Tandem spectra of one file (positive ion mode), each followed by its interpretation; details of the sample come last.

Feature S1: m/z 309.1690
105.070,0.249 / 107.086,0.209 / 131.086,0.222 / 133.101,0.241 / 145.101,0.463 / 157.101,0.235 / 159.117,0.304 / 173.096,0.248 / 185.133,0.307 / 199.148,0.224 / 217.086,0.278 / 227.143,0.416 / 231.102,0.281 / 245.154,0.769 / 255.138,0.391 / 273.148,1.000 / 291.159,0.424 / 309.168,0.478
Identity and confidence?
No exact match. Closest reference: 5,8-Dihydroxy-3,5,8-trimethyl-4a,5,6,7,7a,8,9,9a-octahydroazuleno[6,5-b]furan-2(4H)-one, CC1=C2CC3C(CCC3(C)O)C(C)(O)CC2OC1=O ([M+H]+ 267.1591), shifted by +42.0106 (+C2H2O). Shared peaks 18, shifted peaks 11. That gives C17H24O5 ([M+H]+). The formula is firmer than the structure. It comes off at 6.4 min.
Peak formulas, by exact mass: 309.168: C17H25O5+ (precursor) | 291.159: C17H23O4+ (loss of H2O) | 273.148: C17H21O3+ (loss of 2 H2O) | 255.138: C17H19O2+ (loss of 3 H2O) | 245.154: C16H21O2+ (loss of CH2O2 + H2O) | 231.102: C14H15O3+ (loss of C3H10O2) | 227.143: C16H19O+ (loss of CH6O4) | 185.133: C14H17+ (loss of C3H8O5) | 173.096: C12H13O+ (loss of C5H12O4) | 159.117: C12H15+ (loss of C5H10O5) | 157.101: C12H13+ (loss of C5H12O5) | 145.101: C11H13+ (loss of C6H12O5) | 133.101: C10H13+ (loss of C7H12O5) | 131.086: C10H11+ (loss of C7H14O5) | 107.086: C8H11+ | 105.070: C8H9+

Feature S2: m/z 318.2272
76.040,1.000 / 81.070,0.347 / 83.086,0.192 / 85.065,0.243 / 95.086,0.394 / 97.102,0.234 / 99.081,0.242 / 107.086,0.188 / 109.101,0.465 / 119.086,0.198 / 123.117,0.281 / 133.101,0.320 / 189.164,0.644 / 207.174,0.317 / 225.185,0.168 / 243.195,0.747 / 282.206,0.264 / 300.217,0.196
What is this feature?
Likely formula C16H31NO5 ([M+H]+, ion C16H32NO5+). Class: Carboxylic acids and derivatives. It comes off at 6.5 min.
Peak formulas, by exact mass: 300.217: C16H30NO4+ (loss of H2O) | 282.206: C16H28NO3+ (loss of 2 H2O) | 243.195: C14H27O3+ (loss of C2H5NO2) | 225.185: C14H25O2+ (loss of C2H7NO3) | 207.174: C14H23O+ (loss of C2H9NO4) | 189.164: C14H21+ (loss of C2H11NO5) | 133.101: C10H13+ (loss of C6H19NO5) | 123.117: C9H15+ (loss of C7H17NO5) | 119.086: C9H11+ (loss of C7H21NO5) | 109.101: C8H13+ | 107.086: C8H11+ | 99.081: C6H11O+ | 97.102: C7H13+ | 95.086: C7H11+ | 85.065: C5H9O+ | 83.086: C6H11+ | 81.070: C6H9+ | 76.040: C2H6NO2+

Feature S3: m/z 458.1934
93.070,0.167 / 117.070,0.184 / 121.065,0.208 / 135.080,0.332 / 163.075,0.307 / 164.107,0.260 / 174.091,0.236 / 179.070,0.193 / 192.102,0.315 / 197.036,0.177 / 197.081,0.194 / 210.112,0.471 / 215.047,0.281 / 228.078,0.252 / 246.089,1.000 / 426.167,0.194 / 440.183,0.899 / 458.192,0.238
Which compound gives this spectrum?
Level 4: C21H32NO8P | [M+H]+. It comes off at 6.6 min.
Peak formulas, by exact mass: 458.192: C21H33NO8P+ (precursor) | 440.183: C21H31NO7P+ (loss of H2O) | 246.089: C10H17NO4P+ | 228.078: C10H15NO3P+ | 215.047: C9H12O4P+ | 210.112: C11H16NO3+ | 197.081: C10H13O4+ | 197.036: C9H10O3P+ | 192.102: C11H14NO2+ | 179.070: C10H11O3+ | 174.091: C11H12NO+ | 164.107: C10H14NO+ | 163.075: C10H11O2+ | 135.080: C9H11O+ | 121.065: C8H9O+ | 117.070: C9H9+ | 93.070: C7H9+

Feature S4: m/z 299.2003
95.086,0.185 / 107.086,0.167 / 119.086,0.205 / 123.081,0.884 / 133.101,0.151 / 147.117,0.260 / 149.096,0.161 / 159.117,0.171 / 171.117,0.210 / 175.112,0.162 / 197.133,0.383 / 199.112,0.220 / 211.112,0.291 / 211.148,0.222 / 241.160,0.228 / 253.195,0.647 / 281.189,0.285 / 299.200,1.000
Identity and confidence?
Composition C20H27O2+; not identified further. It comes off at 6.6 min.
Peak formulas, by exact mass: 299.200: C20H27O2+ (precursor) | 253.195: C19H25+ (loss of CH2O2) | 241.160: C17H21O+ (loss of C3H6O) | 211.148: C16H19+ (loss of C4H8O2) | 211.112: C15H15O+ (loss of C5H12O) | 199.112: C14H15O+ (loss of C6H12O) | 197.133: C15H17+ (loss of C5H10O2) | 175.112: C12H15O+ (loss of C8H12O) | 171.117: C13H15+ (loss of C7H12O2) | 159.117: C12H15+ (loss of C8H12O2) | 149.096: C10H13O+ (loss of C10H14O) | 147.117: C11H15+ (loss of C9H12O2) | 133.101: C10H13+ (loss of C10H14O2) | 123.081: C8H11O+ (loss of C12H16O) | 119.086: C9H11+ (loss of C11H16O2) | 107.086: C8H11+ (loss of C12H16O2) | 95.086: C7H11+

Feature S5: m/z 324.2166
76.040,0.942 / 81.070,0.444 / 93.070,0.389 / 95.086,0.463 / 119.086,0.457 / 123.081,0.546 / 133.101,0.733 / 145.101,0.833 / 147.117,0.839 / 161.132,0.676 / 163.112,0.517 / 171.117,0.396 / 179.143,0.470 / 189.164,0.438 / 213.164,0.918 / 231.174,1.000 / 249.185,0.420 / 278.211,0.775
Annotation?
Likely formula C18H29NO4 ([M+H]+, ion C18H30NO4+). It comes off at 6.7 min.
Peak formulas, by exact mass: 278.211: C17H28NO2+ (loss of CH2O2) | 249.185: C16H25O2+ (loss of C2H5NO2) | 231.174: C16H23O+ (loss of C2H7NO3) | 213.164: C16H21+ (loss of C2H9NO4) | 189.164: C14H21+ (loss of C4H9NO4) | 179.143: C12H19O+ (loss of C6H11NO3) | 171.117: C13H15+ (loss of C5H15NO4) | 163.112: C11H15O+ (loss of C7H15NO3) | 161.132: C12H17+ (loss of C6H13NO4) | 147.117: C11H15+ (loss of C7H15NO4) | 145.101: C11H13+ (loss of C7H17NO4) | 133.101: C10H13+ (loss of C8H17NO4) | 123.081: C8H11O+ | 119.086: C9H11+ | 95.086: C7H11+ | 93.070: C7H9+ | 81.070: C6H9+ | 76.040: C2H6NO2+

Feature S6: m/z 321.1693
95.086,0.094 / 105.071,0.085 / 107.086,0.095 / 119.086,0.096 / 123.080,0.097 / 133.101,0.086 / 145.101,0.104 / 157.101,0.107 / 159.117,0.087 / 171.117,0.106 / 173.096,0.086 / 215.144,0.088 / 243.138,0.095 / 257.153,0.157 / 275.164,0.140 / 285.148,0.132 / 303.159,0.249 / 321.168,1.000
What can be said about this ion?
Unknown. It comes off at 6.7 min.

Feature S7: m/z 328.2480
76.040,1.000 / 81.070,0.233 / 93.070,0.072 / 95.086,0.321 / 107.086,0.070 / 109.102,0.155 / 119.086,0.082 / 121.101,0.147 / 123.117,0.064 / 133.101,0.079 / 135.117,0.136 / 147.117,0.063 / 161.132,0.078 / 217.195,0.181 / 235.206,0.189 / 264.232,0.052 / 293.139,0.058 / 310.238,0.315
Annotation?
Likely formula C18H33NO4 ([M+H]+, ion C18H34NO4+). Class: Carboxylic acids and derivatives. It comes off at 6.7 min.
Peak formulas, by exact mass: 310.238: C18H32NO3+ (loss of H2O) | 264.232: C17H30NO+ (loss of CH2O2 + H2O) | 235.206: C16H27O+ (loss of C2H7NO3) | 217.195: C16H25+ (loss of C2H9NO4) | 161.132: C12H17+ (loss of C6H17NO4) | 147.117: C11H15+ (loss of C7H19NO4) | 135.117: C10H15+ (loss of C8H19NO4) | 133.101: C10H13+ (loss of C8H21NO4) | 123.117: C9H15+ | 121.101: C9H13+ | 119.086: C9H11+ | 109.102: C8H13+ | 107.086: C8H11+ | 95.086: C7H11+ | 93.070: C7H9+ | 81.070: C6H9+ | 76.040: C2H6NO2+

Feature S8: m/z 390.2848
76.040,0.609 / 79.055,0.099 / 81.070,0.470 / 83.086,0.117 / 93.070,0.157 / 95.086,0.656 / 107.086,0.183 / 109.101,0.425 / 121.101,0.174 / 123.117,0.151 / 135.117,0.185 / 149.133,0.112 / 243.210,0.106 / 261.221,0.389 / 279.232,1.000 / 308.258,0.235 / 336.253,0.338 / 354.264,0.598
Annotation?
Likely formula C20H39NO6 ([M+H]+, ion C20H40NO6+). Class: Carboxylic acids and derivatives. It comes off at 6.7 min.
Possible structures for C20H39NO6 [M+H]+ (probability): 12% O=C(O)CNC(=O)CCCCCCCC(O)C(O)CCCCCCCCO (in silico) | 88% not listed
Peak formulas, by exact mass: 354.264: C20H36NO4+ (loss of 2 H2O) | 336.253: C20H34NO3+ (loss of 3 H2O) | 308.258: C19H34NO2+ (loss of CH6O4) | 279.232: C18H31O2+ (loss of C2H9NO4) | 261.221: C18H29O+ (loss of C2H11NO5) | 243.210: C18H27+ (loss of C2H13NO6) | 149.133: C11H17+ | 135.117: C10H15+ | 123.117: C9H15+ | 121.101: C9H13+ | 109.101: C8H13+ | 107.086: C8H11+ | 95.086: C7H11+ | 93.070: C7H9+ | 83.086: C6H11+ | 81.070: C6H9+ | 79.055: C6H7+ | 76.040: C2H6NO2+

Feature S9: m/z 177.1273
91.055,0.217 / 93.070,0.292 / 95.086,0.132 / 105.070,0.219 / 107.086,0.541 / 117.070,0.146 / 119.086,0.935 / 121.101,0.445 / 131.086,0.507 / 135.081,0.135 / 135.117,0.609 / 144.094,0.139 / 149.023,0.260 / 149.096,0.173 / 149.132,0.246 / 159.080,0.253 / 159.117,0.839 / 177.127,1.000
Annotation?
Composition C12H17O+; not identified further. It comes off at 6.7 min.
Peak formulas, by exact mass: 177.127: C12H17O+ (precursor) | 159.117: C12H15+ (loss of H2O) | 149.132: C11H17+ (loss of CO) | 149.096: C10H13O+ (loss of C2H4) | 144.094: C11H12+• | 135.117: C10H15+ (loss of C2H2O) | 135.081: C9H11O+ (loss of C3H6) | 131.086: C10H11+ (loss of C2H6O) | 121.101: C9H13+ (loss of C3H4O) | 119.086: C9H11+ (loss of C3H6O) | 117.070: C9H9+ (loss of C3H8O) | 107.086: C8H11+ (loss of C4H6O) | 105.070: C8H9+ (loss of C4H8O) | 95.086: C7H11+ (loss of C5H6O) | 93.070: C7H9+ (loss of C5H8O) | 91.055: C7H7+ (loss of C5H10O)

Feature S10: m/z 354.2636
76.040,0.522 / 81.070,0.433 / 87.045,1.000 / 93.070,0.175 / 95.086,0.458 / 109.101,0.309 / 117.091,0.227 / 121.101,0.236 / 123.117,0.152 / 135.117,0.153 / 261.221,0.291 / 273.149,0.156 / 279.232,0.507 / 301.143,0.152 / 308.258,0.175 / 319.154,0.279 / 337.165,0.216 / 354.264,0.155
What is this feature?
Composition C20H36NO4+; not identified further. Class: Carboxylic acids and derivatives. May be an in-source fragment of S8. It comes off at 6.8 min.
Peak formulas, by exact mass: 354.264: C20H36NO4+ (precursor) | 308.258: C19H34NO2+ (loss of CH2O2) | 279.232: C18H31O2+ (loss of C2H5NO2) | 261.221: C18H29O+ (loss of C2H7NO3) | 135.117: C10H15+ | 123.117: C9H15+ | 121.101: C9H13+ | 117.091: C6H13O2+ | 109.101: C8H13+ | 95.086: C7H11+ | 93.070: C7H9+ | 87.045: C4H7O2+ | 81.070: C6H9+ | 76.040: C2H6NO2+

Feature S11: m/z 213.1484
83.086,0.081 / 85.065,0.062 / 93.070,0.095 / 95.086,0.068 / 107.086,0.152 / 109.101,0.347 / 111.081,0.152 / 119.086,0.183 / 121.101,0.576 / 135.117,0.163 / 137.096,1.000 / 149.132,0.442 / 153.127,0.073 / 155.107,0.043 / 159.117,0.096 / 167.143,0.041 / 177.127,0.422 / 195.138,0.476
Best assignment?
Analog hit: Loliolide | CC1(C)CC(O)CC2(C)OC(=O)C=C12 | [M+H]+ | delta +16.0313 | +CH4. (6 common, 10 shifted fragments) That gives C12H20O3 ([M+H]+). Treat the relationship as a lead only. It comes off at 6.8 min.
Peak formulas, by exact mass: 195.138: C12H19O2+ (loss of H2O) | 177.127: C12H17O+ (loss of 2 H2O) | 167.143: C11H19O+ (loss of CH2O2) | 159.117: C12H15+ (loss of 3 H2O) | 153.127: C10H17O+ (loss of C2H4O2) | 149.132: C11H17+ (loss of CH2O2 + H2O) | 137.096: C9H13O+ (loss of C3H8O2) | 135.117: C10H15+ (loss of C2H6O3) | 121.101: C9H13+ (loss of C3H8O3) | 119.086: C9H11+ (loss of C3H10O3) | 111.081: C7H11O+ (loss of C5H10O2) | 109.101: C8H13+ (loss of C4H8O3) | 107.086: C8H11+ (loss of C4H10O3) | 95.086: C7H11+ (loss of C5H10O3) | 93.070: C7H9+ (loss of C5H12O3)

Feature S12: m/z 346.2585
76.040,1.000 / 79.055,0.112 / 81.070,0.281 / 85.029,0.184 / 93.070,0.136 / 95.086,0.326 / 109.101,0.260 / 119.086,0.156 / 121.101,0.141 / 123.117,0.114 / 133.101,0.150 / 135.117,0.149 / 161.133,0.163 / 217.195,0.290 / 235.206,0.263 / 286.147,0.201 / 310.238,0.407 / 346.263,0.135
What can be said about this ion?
Likely formula C18H35NO5 ([M+H]+, ion C18H36NO5+). Class: Carboxylic acids and derivatives. It comes off at 6.9 min.
Peak formulas, by exact mass: 346.263: C18H36NO5+ (precursor) | 310.238: C18H32NO3+ (loss of 2 H2O) | 235.206: C16H27O+ (loss of C2H9NO4) | 217.195: C16H25+ (loss of C2H11NO5) | 161.133: C12H17+ (loss of C6H19NO5) | 135.117: C10H15+ | 133.101: C10H13+ | 123.117: C9H15+ | 121.101: C9H13+ | 119.086: C9H11+ | 109.101: C8H13+ | 95.086: C7H11+ | 93.070: C7H9+ | 85.029: C4H5O2+ | 81.070: C6H9+ | 79.055: C6H7+ | 76.040: C2H6NO2+

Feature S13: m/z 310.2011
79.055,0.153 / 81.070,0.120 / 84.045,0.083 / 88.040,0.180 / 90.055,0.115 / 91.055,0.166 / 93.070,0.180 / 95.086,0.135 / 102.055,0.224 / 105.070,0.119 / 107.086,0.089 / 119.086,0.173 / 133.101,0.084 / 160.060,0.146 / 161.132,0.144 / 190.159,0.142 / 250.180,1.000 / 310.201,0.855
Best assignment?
Composition C17H28NO4+; not identified further. It comes off at 6.9 min.
Peak formulas, by exact mass: 310.201: C17H28NO4+ (precursor) | 250.180: C15H24NO2+ (loss of C2H4O2) | 190.159: C13H20N+ (loss of C4H8O4) | 161.132: C12H17+ (loss of C5H11NO4) | 160.060: C6H10NO4+ (loss of C11H18) | 133.101: C10H13+ (loss of C7H15NO4) | 119.086: C9H11+ (loss of C8H17NO4) | 107.086: C8H11+ | 105.070: C8H9+ | 102.055: C4H8NO2+ | 95.086: C7H11+ | 93.070: C7H9+ | 91.055: C7H7+ | 90.055: C3H8NO2+ | 88.040: C3H6NO2+ | 84.045: C4H6NO+ | 81.070: C6H9+ | 79.055: C6H7+

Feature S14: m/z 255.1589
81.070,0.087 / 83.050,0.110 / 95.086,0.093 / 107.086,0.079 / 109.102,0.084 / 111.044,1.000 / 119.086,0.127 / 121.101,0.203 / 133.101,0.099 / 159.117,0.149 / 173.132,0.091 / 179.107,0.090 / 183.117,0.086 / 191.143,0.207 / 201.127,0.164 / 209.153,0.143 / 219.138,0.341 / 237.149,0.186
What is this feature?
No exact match. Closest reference: 7-methylidene-10-oxo-4-propan-2-ylundec-5-enoic acid, C=C(C=CC(CCC(=O)O)C(C)C)CCC(C)=O ([M+H]+ 253.1798), shifted by +1.9793 (+O -CH2). 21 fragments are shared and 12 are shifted. So [M+H]+ of C14H22O4. The scaffold is a hypothesis. It comes off at 7.0 min.
Peak formulas, by exact mass: 237.149: C14H21O3+ (loss of H2O) | 219.138: C14H19O2+ (loss of 2 H2O) | 201.127: C14H17O+ (loss of 3 H2O) | 191.143: C13H19O+ (loss of CH2O2 + H2O) | 179.107: C11H15O2+ (loss of C3H8O2) | 173.132: C13H17+ (loss of CH6O4) | 159.117: C12H15+ (loss of C2H8O4) | 133.101: C10H13+ (loss of C4H10O4) | 121.101: C9H13+ (loss of C5H10O4) | 119.086: C9H11+ (loss of C5H12O4) | 111.044: C6H7O2+ (loss of C8H16O2) | 109.102: C8H13+ (loss of C6H10O4) | 107.086: C8H11+ (loss of C6H12O4) | 95.086: C7H11+ (loss of C7H12O4) | 83.050: C5H7O+ (loss of C9H16O3) | 81.070: C6H9+ (loss of C8H14O4)

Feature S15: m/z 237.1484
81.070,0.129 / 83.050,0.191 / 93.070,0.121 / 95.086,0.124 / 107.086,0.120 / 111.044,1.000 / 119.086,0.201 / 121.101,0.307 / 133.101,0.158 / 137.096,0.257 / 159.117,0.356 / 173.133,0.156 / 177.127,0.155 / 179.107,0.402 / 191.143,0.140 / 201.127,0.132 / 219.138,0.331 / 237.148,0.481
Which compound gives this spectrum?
Level 3: related to the [M+H]+ ion of 7-methylidene-10-oxo-4-propan-2-ylundec-5-enoic acid, C=C(C=CC(CCC(=O)O)C(C)C)CCC(C)=O, with -CH4 (-16.0313 Da). 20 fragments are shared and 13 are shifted. Ion C14H21O3+, neutral C14H20O3. The link is tentative. Co-elutes with S14, which gives this ion as a fragment: possibly formed in the source. It comes off at 7.0 min.
Peak formulas, by exact mass: 237.148: C14H21O3+ (precursor) | 219.138: C14H19O2+ (loss of H2O) | 201.127: C14H17O+ (loss of 2 H2O) | 179.107: C11H15O2+ (loss of C3H6O) | 177.127: C12H17O+ (loss of C2H4O2) | 173.133: C13H17+ (loss of CH2O2 + H2O) | 159.117: C12H15+ (loss of C2H6O3) | 137.096: C9H13O+ (loss of C5H8O2) | 133.101: C10H13+ (loss of C4H8O3) | 121.101: C9H13+ (loss of C5H8O3) | 119.086: C9H11+ (loss of C5H10O3) | 111.044: C6H7O2+ (loss of C8H14O) | 107.086: C8H11+ (loss of C6H10O3) | 95.086: C7H11+ (loss of C7H10O3) | 93.070: C7H9+ (loss of C7H12O3) | 81.070: C6H9+ (loss of C8H12O3)

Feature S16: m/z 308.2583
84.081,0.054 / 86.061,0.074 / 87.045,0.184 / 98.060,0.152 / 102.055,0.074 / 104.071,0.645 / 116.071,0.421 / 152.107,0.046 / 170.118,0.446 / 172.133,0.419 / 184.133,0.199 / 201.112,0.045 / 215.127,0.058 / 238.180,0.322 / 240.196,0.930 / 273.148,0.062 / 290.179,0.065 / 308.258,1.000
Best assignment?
Composition C19H34NO2+; not identified further. It comes off at 7.0 min.
Peak formulas, by exact mass: 308.258: C19H34NO2+ (precursor) | 240.196: C14H26NO2+ (loss of C5H8) | 238.180: C14H24NO2+ (loss of C5H10) | 184.133: C10H18NO2+ (loss of C9H16) | 172.133: C9H18NO2+ (loss of C10H16) | 170.118: C9H16NO2+ (loss of C10H18) | 152.107: C9H14NO+ (loss of C10H20O) | 116.071: C5H10NO2+ (loss of C14H24) | 104.071: C4H10NO2+ | 102.055: C4H8NO2+ | 98.060: C5H8NO+ | 87.045: C4H7O2+ | 86.061: C4H8NO+ | 84.081: C5H10N+

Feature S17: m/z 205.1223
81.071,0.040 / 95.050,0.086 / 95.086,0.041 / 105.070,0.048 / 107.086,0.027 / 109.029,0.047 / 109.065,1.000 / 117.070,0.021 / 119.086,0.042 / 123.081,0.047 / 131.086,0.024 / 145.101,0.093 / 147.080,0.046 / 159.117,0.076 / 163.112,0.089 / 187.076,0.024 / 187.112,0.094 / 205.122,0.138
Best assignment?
Composition C13H17O2+; not identified further. May be an in-source fragment. It comes off at 7.0 min.
Peak formulas, by exact mass: 205.122: C13H17O2+ (precursor) | 187.112: C13H15O+ (loss of H2O) | 163.112: C11H15O+ (loss of C2H2O) | 159.117: C12H15+ (loss of CH2O2) | 147.080: C10H11O+ (loss of C3H6O) | 145.101: C11H13+ (loss of C2H4O2) | 123.081: C8H11O+ (loss of C5H6O) | 119.086: C9H11+ (loss of C4H6O2) | 109.065: C7H9O+ (loss of C6H8O) | 109.029: C6H5O2+ (loss of C7H12) | 105.070: C8H9+ (loss of C5H8O2) | 95.086: C7H11+ (loss of C6H6O2) | 95.050: C6H7O+ (loss of C7H10O)

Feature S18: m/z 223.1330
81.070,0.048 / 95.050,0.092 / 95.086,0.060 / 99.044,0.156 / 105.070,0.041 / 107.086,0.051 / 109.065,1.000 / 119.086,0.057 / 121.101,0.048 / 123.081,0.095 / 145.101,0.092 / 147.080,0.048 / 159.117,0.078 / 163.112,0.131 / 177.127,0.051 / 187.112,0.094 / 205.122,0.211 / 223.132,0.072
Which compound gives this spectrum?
Composition C13H19O3+; not identified further. It comes off at 7.0 min.
Peak formulas, by exact mass: 223.132: C13H19O3+ (precursor) | 205.122: C13H17O2+ (loss of H2O) | 187.112: C13H15O+ (loss of 2 H2O) | 177.127: C12H17O+ (loss of CH2O2) | 163.112: C11H15O+ (loss of C2H4O2) | 159.117: C12H15+ (loss of CH2O2 + H2O) | 147.080: C10H11O+ (loss of C3H8O2) | 145.101: C11H13+ (loss of C2H6O3) | 123.081: C8H11O+ (loss of C5H8O2) | 121.101: C9H13+ (loss of C4H6O3) | 119.086: C9H11+ (loss of C4H8O3) | 109.065: C7H9O+ (loss of C6H10O2) | 107.086: C8H11+ (loss of C5H8O3) | 105.070: C8H9+ (loss of C5H10O3) | 99.044: C5H7O2+ (loss of C8H12O) | 95.086: C7H11+ (loss of C6H8O3) | 95.050: C6H7O+ (loss of C7H12O2) | 81.070: C6H9+ (loss of C7H10O3)

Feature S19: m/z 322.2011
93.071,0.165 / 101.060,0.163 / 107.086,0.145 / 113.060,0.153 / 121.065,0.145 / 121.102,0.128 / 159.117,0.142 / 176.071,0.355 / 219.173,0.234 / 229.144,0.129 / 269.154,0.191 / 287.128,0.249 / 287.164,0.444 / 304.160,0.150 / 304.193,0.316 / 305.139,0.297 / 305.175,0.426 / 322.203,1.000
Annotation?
Composition C18H28NO4+; not identified further. It comes off at 7.1 min.
Peak formulas, by exact mass: 322.203: C18H28NO4+ (precursor) | 305.175: C18H25O4+ (loss of NH3) | 287.164: C18H23O3+ (loss of H2O + NH3) | 269.154: C18H21O2+ (loss of 2 H2O + NH3) | 229.144: C12H21O4+ (loss of C6H7N) | 176.071: C10H10NO2+ (loss of C8H18O2) | 159.117: C12H15+ (loss of C6H13NO4) | 121.102: C9H13+ | 121.065: C8H9O+ | 113.060: C6H9O2+ | 107.086: C8H11+ | 101.060: C5H9O2+ | 93.071: C7H9+

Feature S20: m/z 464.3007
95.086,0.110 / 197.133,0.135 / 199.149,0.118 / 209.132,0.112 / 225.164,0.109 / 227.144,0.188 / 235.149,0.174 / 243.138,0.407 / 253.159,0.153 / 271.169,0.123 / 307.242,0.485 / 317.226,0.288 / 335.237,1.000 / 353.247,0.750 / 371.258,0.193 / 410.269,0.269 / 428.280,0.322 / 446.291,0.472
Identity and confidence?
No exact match. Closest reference: a known compound, CC(CCC(=O)OCCN)C1CCC2C3C(O)CC4CC(O)CCC4(C)C3CC(=O)C12C ([M+H]+ 450.3214), shifted by +13.9793 (+O -H2). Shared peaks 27, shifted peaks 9. So [M+H]+ of C26H41NO6. Reads as CH2 oxidized to a carbonyl. Treat the relationship as a lead only. It comes off at 7.1 min.
Peak formulas, by exact mass: 446.291: C26H40NO5+ (loss of H2O) | 428.280: C26H38NO4+ (loss of 2 H2O) | 410.269: C26H36NO3+ (loss of 3 H2O) | 371.258: C24H35O3+ (loss of C2H7NO3) | 353.247: C24H33O2+ (loss of C2H9NO4) | 335.237: C24H31O+ (loss of C2H11NO5) | 307.242: C23H31+ (loss of C3H11NO6) | 271.169: C18H23O2+ (loss of C8H19NO4) | 253.159: C18H21O+ | 243.138: C16H19O2+ | 227.144: C16H19O+ | 225.164: C17H21+ | 199.149: C15H19+ | 197.133: C15H17+ | 95.086: C7H11+

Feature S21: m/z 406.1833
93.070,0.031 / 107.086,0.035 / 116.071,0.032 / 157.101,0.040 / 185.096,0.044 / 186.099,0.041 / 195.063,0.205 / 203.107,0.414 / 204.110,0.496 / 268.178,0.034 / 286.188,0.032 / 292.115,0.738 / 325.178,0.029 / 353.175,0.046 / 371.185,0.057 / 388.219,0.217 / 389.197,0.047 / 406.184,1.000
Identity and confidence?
Composition C19H29NNaO7+; not identified further. Another ion of the same compound would help confirm this. It comes off at 7.2 min.
Peak formulas, by exact mass: 406.184: C19H29NNaO7+ (precursor) | 292.115: C13H19NNaO5+ (loss of C6H10O2) | 203.107: C13H15O2+ | 195.063: C8H12NaO4+ | 185.096: C13H13O+ | 157.101: C12H13+ | 116.071: C5H10NO2+ | 107.086: C8H11+ | 93.070: C7H9+

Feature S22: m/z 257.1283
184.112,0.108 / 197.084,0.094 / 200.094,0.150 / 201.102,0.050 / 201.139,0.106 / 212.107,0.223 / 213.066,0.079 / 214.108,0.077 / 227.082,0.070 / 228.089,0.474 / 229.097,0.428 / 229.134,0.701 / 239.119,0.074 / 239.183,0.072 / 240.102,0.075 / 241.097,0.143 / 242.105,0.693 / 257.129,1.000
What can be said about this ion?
Composition C15H17N2O2+; not identified further. It comes off at 7.3 min.
Peak formulas, by exact mass: 257.129: C15H17N2O2+ (precursor) | 242.105: C14H14N2O2+• | 241.097: C14H13N2O2+ (loss of CH4) | 240.102: C15H14NO2+ (loss of NH3) | 239.119: C15H15N2O+ (loss of H2O) | 229.134: C14H17N2O+ (loss of CO) | 229.097: C13H13N2O2+ (loss of C2H4) | 228.089: C13H12N2O2+• | 227.082: C13H11N2O2+ (loss of C2H6) | 213.066: C12H9N2O2+ (loss of C3H8) | 212.107: C14H14NO+ (loss of CH3NO) | 201.139: C13H17N2+ (loss of C2O2) | 201.102: C12H13N2O+ (loss of C3H4O) | 200.094: C12H12N2O+• | 197.084: C13H11NO+• | 184.112: C13H14N+ (loss of C2H3NO2)

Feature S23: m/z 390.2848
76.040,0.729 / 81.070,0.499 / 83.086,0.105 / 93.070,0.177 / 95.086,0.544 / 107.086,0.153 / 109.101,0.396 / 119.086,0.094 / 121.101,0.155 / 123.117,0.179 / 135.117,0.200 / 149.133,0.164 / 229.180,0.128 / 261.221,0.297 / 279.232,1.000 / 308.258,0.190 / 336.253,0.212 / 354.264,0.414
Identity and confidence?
Likely formula C20H39NO6 ([M+H]+, ion C20H40NO6+). Class: Carboxylic acids and derivatives. It comes off at 7.3 min.
Possible structures for C20H39NO6 [M+H]+ (probability): 12% O=C(O)CNC(=O)CCCCCCCC(O)C(O)CCCCCCCCO (in silico) | 88% not listed
Peak formulas, by exact mass: 354.264: C20H36NO4+ (loss of 2 H2O) | 336.253: C20H34NO3+ (loss of 3 H2O) | 308.258: C19H34NO2+ (loss of CH6O4) | 279.232: C18H31O2+ (loss of C2H9NO4) | 261.221: C18H29O+ (loss of C2H11NO5) | 229.180: C13H25O3+ (loss of C7H15NO3) | 149.133: C11H17+ | 135.117: C10H15+ | 123.117: C9H15+ | 121.101: C9H13+ | 119.086: C9H11+ | 109.101: C8H13+ | 107.086: C8H11+ | 95.086: C7H11+ | 93.070: C7H9+ | 83.086: C6H11+ | 81.070: C6H9+ | 76.040: C2H6NO2+

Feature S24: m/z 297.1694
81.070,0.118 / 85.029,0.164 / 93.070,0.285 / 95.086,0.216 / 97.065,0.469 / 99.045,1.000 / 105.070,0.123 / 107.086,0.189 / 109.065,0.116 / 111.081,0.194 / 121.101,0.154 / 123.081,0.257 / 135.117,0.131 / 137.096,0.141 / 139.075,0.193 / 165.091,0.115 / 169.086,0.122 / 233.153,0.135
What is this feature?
Composition C16H25O5+; not identified further. It comes off at 7.3 min.
Peak formulas, by exact mass: 233.153: C15H21O2+ (loss of CH2O2 + H2O) | 169.086: C9H13O3+ (loss of C7H12O2) | 165.091: C10H13O2+ (loss of C6H12O3) | 139.075: C8H11O2+ (loss of C8H14O3) | 137.096: C9H13O+ (loss of C7H12O4) | 135.117: C10H15+ (loss of C6H10O5) | 123.081: C8H11O+ (loss of C8H14O4) | 121.101: C9H13+ (loss of C7H12O5) | 111.081: C7H11O+ (loss of C9H14O4) | 109.065: C7H9O+ (loss of C9H16O4) | 107.086: C8H11+ (loss of C8H14O5) | 105.070: C8H9+ (loss of C8H16O5) | 99.045: C5H7O2+ (loss of C11H18O3) | 97.065: C6H9O+ | 95.086: C7H11+ | 93.070: C7H9+ | 85.029: C4H5O2+ | 81.070: C6H9+

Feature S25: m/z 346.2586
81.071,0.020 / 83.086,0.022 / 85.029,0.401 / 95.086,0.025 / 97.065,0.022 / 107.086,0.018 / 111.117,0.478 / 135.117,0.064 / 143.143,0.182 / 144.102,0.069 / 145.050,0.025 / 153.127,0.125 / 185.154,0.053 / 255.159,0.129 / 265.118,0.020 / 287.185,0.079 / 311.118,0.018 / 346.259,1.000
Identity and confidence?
CAR 11:0;O, C18H35NO5, [M+H]+; acylcarnitine by its class-specific fragments. It comes off at 7.5 min.
Peak formulas, by exact mass: 346.259: C18H36NO5+ (precursor) | 287.185: C15H27O5+ (loss of C3H9N) | 185.154: C11H21O2+ (loss of C7H15NO3) | 153.127: C10H17O+ (loss of C8H19NO4) | 145.050: C6H9O4+ | 144.102: C7H14NO2+ | 143.143: C9H19O+ | 135.117: C10H15+ | 111.117: C8H15+ | 97.065: C6H9O+ | 95.086: C7H11+ | 85.029: C4H5O2+ | 83.086: C6H11+ | 81.071: C6H9+

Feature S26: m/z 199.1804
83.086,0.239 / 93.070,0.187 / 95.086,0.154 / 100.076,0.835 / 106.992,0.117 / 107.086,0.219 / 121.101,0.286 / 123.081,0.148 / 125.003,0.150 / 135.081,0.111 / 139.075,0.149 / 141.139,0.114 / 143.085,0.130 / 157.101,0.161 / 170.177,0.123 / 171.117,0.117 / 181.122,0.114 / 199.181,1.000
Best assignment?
Likely formula C11H22N2O ([M+H]+, ion C11H23N2O+). It comes off at 7.6 min.
Peak formulas, by exact mass: 199.181: C11H23N2O+ (precursor) | 141.139: C8H17N2+ (loss of C3H6O) | 121.101: C9H13+ (loss of C2H10N2O) | 107.086: C8H11+ (loss of C3H12N2O) | 100.076: C5H10NO+ (loss of C6H13N) | 95.086: C7H11+ (loss of C4H12N2O) | 93.070: C7H9+ (loss of C4H14N2O) | 83.086: C6H11+ (loss of C5H12N2O)

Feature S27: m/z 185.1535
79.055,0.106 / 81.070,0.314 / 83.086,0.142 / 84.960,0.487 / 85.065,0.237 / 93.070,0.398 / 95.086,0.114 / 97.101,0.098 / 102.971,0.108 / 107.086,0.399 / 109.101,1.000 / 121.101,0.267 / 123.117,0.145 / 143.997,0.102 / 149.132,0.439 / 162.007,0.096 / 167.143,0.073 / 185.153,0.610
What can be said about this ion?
Likely formula C11H20O2 ([M+H]+, ion C11H21O2+). It comes off at 7.6 min.
Peak formulas, by exact mass: 185.153: C11H21O2+ (precursor) | 167.143: C11H19O+ (loss of H2O) | 149.132: C11H17+ (loss of 2 H2O) | 123.117: C9H15+ (loss of C2H6O2) | 121.101: C9H13+ (loss of C2H8O2) | 109.101: C8H13+ (loss of C3H8O2) | 107.086: C8H11+ (loss of C3H10O2) | 97.101: C7H13+ (loss of C4H8O2) | 95.086: C7H11+ (loss of C4H10O2) | 93.070: C7H9+ (loss of C4H12O2) | 85.065: C5H9O+ (loss of C6H12O) | 83.086: C6H11+ (loss of C5H10O2) | 81.070: C6H9+ (loss of C5H12O2) | 79.055: C6H7+ (loss of C5H14O2)

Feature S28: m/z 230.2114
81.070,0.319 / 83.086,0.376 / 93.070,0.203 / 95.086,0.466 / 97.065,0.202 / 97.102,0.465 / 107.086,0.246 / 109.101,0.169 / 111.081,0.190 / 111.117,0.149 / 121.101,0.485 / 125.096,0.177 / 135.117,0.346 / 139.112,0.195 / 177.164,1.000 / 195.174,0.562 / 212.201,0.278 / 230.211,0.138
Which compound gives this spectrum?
Likely formula C13H27NO2 ([M+H]+, ion C13H28NO2+). Class: Fatty Acyls. It comes off at 7.6 min.
Possible structures for C13H27NO2 [M+H]+ (probability): 7% NC(=O)CCCCCCCCCCCCO (in silico) | 5% 13-amino-tridecanoic acid, NCCCCCCCCCCCCC(=O)O | 5% 12-aminotridecanoic acid, CC(N)CCCCCCCCCCC(=O)O | 83% not listed
Peak formulas, by exact mass: 230.211: C13H28NO2+ (precursor) | 212.201: C13H26NO+ (loss of H2O) | 195.174: C13H23O+ (loss of H2O + NH3) | 177.164: C13H21+ (loss of 2 H2O + NH3) | 135.117: C10H15+ (loss of C3H13NO2) | 125.096: C8H13O+ (loss of C5H15NO) | 121.101: C9H13+ (loss of C4H15NO2) | 111.117: C8H15+ (loss of C5H13NO2) | 111.081: C7H11O+ (loss of C6H17NO) | 109.101: C8H13+ (loss of C5H15NO2) | 107.086: C8H11+ (loss of C5H17NO2) | 97.102: C7H13+ (loss of C6H15NO2) | 97.065: C6H9O+ (loss of C7H19NO) | 95.086: C7H11+ (loss of C6H17NO2) | 93.070: C7H9+ (loss of C6H19NO2) | 83.086: C6H11+ (loss of C7H17NO2) | 81.070: C6H9+ (loss of C7H19NO2)

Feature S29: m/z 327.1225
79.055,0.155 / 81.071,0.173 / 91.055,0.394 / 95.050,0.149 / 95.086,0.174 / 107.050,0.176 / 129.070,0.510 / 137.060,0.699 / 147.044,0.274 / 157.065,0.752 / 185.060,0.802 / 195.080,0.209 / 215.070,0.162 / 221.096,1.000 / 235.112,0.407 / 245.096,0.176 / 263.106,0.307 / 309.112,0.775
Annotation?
Composition C19H19O5+; not identified further. It comes off at 7.7 min.
Peak formulas, by exact mass: 309.112: C19H17O4+ (loss of H2O) | 263.106: C18H15O2+ (loss of CH2O2 + H2O) | 245.096: C18H13O+ (loss of CH6O4) | 235.112: C17H15O+ (loss of C2H4O4) | 221.096: C16H13O+ (loss of C3H6O4) | 215.070: C13H11O3+ (loss of C6H8O2) | 195.080: C14H11O+ (loss of C5H8O4) | 185.060: C12H9O2+ (loss of C7H10O3) | 157.065: C11H9O+ (loss of C8H10O4) | 147.044: C9H7O2+ (loss of C10H12O3) | 137.060: C8H9O2+ (loss of C11H10O3) | 129.070: C10H9+ (loss of C9H10O5) | 107.050: C7H7O+ | 95.086: C7H11+ | 95.050: C6H7O+ | 91.055: C7H7+ | 81.071: C6H9+ | 79.055: C6H7+

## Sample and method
Source given for the study: environmental samples
Instrument: Q Exactive
Preparation in this study: Seawater (400 mL) solid phase extraction on PPL cartridges, eluted with 100% methanol; reverse phase C18 LC-MS/MS on Q Exactive.
Method: C18 reverse phase, Q Exactive
Setting: nearshore
Depth (m): 10
Extract: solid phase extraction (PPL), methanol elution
Material: seawater dissolved organic matter
Project: DOM samples from Aruba 2019
